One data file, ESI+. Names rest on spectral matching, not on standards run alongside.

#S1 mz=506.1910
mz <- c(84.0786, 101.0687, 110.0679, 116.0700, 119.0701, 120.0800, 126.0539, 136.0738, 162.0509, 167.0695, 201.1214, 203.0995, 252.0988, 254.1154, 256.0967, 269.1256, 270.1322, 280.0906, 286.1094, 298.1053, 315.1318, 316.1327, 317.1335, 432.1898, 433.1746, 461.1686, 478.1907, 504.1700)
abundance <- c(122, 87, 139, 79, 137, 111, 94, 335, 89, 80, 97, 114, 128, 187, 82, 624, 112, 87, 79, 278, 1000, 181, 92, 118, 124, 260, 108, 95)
C27H28N3O7+; most likely C27H27N3O7 as [M+H]+. No structure assigned. Class: Carboxylic acids and derivatives. Retention time: 160 s.
Annotated peaks: 461.1686 = C26H25N2O6+ loss of CH3NO | 433.1746 = C25H25N2O5+ loss of C2H3NO2 | 432.1898 = C25H26N3O4+ loss of C2H2O3 | 315.1318 = C17H19N2O4+ | 280.0906 = C12H14N3O5+ | 270.1322 = C13H20NO5+ | 256.0967 = C15H14NO3+ | 252.0988 = C11H14N3O4+ | 201.1214 = C9H17N2O3+ | 167.0695 = C9H11O3+ | 162.0509 = C4H8N3O4+ | 126.0539 = C6H8NO2+ | 120.0800 = C8H10N+ | 119.0701 = C5H11O3+ | 116.0700 = C5H10NO2+
Structure candidates for C27H27N3O7 [M+H]+, most likely first: NC1Cc2ccc(O)c(c2)Oc2ccc(cc2)CC(C(=O)O)NC(=O)C(Cc2ccc(O)cc2)NC1=O (in silico): 0.14 | NC1Cc2ccc(cc2)Oc2cc(ccc2O)CC(C(=O)O)N=C(O)C(Cc2ccc(O)cc2)N=C1O (in silico): 0.03 | other: 0.83

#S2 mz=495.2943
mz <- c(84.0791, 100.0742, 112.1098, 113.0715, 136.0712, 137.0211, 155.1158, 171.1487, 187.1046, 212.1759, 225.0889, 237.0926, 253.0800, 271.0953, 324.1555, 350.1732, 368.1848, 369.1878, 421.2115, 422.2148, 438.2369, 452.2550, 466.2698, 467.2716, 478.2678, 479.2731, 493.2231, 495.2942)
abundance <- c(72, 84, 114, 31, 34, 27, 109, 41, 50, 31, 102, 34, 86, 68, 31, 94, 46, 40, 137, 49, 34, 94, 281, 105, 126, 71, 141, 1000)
C28H39N4O4+; most likely C28H38N4O4 as [M+H]+. No structure assigned. Retention time: 168 s.
Annotated peaks: 495.2942 = C28H39N4O4+ (precursor) | 478.2678 = C28H36N3O4+ loss of NH3 | 466.2698 = C27H36N3O4+ loss of CH3N | 452.2550 = C26H34N3O4+ loss of C2H5N | 438.2369 = C25H32N3O4+ loss of C3H7N | 421.2115 = C25H29N2O4+ loss of C3H10N2 | 368.1848 = C22H26NO4+ | 350.1732 = C22H24NO3+ | 237.0926 = C16H13O2+ | 212.1759 = C11H22N3O+ | 171.1487 = C9H19N2O+ | 136.0712 = C3H10N3O3+ | 113.0715 = C5H9N2O+
Structure candidates for C28H38N4O4 [M+H]+, most likely first: O=C1CC2NCCCNCCCCN(CCCN1)C(=O)CCc1ccc(O)c(c1)Oc1ccc2cc1 (in silico): 0.14 | O=C1CC2NCCCNCCCCN(CCCN1)C(=O)C(Cc1ccc(O)cc1)c1cc2ccc1O (in silico): 0.03 | other: 0.83

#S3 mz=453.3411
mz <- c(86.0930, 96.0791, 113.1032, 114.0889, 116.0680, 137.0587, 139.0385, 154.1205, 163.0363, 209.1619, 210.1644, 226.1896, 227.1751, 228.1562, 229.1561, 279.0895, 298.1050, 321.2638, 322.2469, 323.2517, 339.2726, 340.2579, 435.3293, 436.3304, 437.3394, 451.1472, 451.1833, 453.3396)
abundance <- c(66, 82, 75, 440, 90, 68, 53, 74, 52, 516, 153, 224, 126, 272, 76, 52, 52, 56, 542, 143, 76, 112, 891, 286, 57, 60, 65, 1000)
The ion is C24H45N4O4+. Retention time: 195 s.
Annotated peaks: 453.3396 = C24H45N4O4+ (precursor) | 435.3293 = C24H43N4O3+ loss of H2O | 340.2579 = C18H34N3O3+ | 339.2726 = C18H35N4O2+ | 322.2469 = C18H32N3O2+ | 321.2638 = C18H33N4O+ | 229.1561 = C11H21N2O3+ | 227.1751 = C12H23N2O2+ | 226.1896 = C12H24N3O+ | 209.1619 = C7H21N4O3+ | 139.0385 = C7H7O3+ | 137.0587 = C8H9O2+

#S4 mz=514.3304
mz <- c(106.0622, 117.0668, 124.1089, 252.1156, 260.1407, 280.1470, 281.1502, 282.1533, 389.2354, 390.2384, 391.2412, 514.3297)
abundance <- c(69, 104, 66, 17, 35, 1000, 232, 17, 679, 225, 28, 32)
C29H41F2N5O, seen as [M+H]+. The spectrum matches Maraviroc, Cc1nnc(C(C)C)n1C1CC2CCC(C1)N2CCC(NC(=O)C1CCC(F)(F)CC1)c1ccccc1 (MSI level 2). Class: Alkaloids and derivatives > Tropane alkaloids. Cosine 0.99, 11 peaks. Retention time: 226 s.
Annotated peaks: 514.3297 = C29H42F2N5O+ (precursor) | 389.2354 = C26H30FN2+ | 280.1470 = C19H19FN+

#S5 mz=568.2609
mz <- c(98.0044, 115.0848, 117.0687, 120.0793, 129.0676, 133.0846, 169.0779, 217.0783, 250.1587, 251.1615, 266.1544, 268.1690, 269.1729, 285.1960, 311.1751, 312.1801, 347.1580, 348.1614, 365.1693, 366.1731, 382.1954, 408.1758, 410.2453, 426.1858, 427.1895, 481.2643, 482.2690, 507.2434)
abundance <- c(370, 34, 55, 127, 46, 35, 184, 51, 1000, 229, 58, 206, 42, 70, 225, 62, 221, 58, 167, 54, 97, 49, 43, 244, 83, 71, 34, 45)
C29H38N5O5S+; most likely C29H37N5O5S as [M+H]+. No structure assigned. Class: Carboxylic acids and derivatives. Retention time: 279 s.
Annotated peaks: 507.2434 = C28H35N4O3S+ loss of CH3NO2 | 481.2643 = C27H37N4O2S+ loss of C2HNO3 | 382.1954 = C22H28N3OS+ | 365.1693 = C22H25N2OS+ | 285.1960 = C18H25N2O+ | 217.0783 = C12H13N2S+ | 169.0779 = C8H13N2S+ | 120.0793 = C8H10N+ | 117.0687 = C9H9+ | 98.0044 = C4H4NS+
Structure candidates for C29H37N5O5S [M+H]+, most likely first: CC(C)C(NC(N)=O)C(=O)NC(Cc1ccccc1)CC(O)C(Cc1ccccc1)NC(=O)OCc1cncs1 (in silico): 0.23 | other: 0.77

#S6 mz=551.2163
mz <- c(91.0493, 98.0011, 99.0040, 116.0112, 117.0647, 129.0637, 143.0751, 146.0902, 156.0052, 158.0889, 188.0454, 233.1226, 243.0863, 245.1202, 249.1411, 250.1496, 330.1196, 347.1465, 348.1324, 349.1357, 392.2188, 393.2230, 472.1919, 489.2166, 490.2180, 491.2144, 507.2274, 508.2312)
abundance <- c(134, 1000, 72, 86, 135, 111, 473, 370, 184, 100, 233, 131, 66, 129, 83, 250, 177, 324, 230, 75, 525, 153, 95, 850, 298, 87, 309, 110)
Level 4: C26H27FN8O5 | [M+H]+. Retention time: 323 s.
Annotated peaks: 507.2274 = C25H28FN8O3+ loss of CO2 | 489.2166 = C25H26FN8O2+ loss of CH2O3 | 472.1919 = C25H23FN7O2+ loss of CH5NO3 | 392.2188 = C21H26N7O+ | 250.1496 = C8H20N5O4+ | 117.0647 = C4H9N2O2+ | 91.0493 = C2H7N2O2+

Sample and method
Sample origin: Homo sapiens
Instrument: maXis
Preparation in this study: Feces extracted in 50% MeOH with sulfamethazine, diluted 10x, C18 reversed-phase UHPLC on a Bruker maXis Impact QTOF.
Material: feces
Clinical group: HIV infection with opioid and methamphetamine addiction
Extract: 50% methanol
Method: C18 RP-UHPLC, Bruker maXis Impact
Treatment: no buffer
Project: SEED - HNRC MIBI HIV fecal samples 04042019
Tags: CMI, SEED, HIV, fecal, Human
Accession: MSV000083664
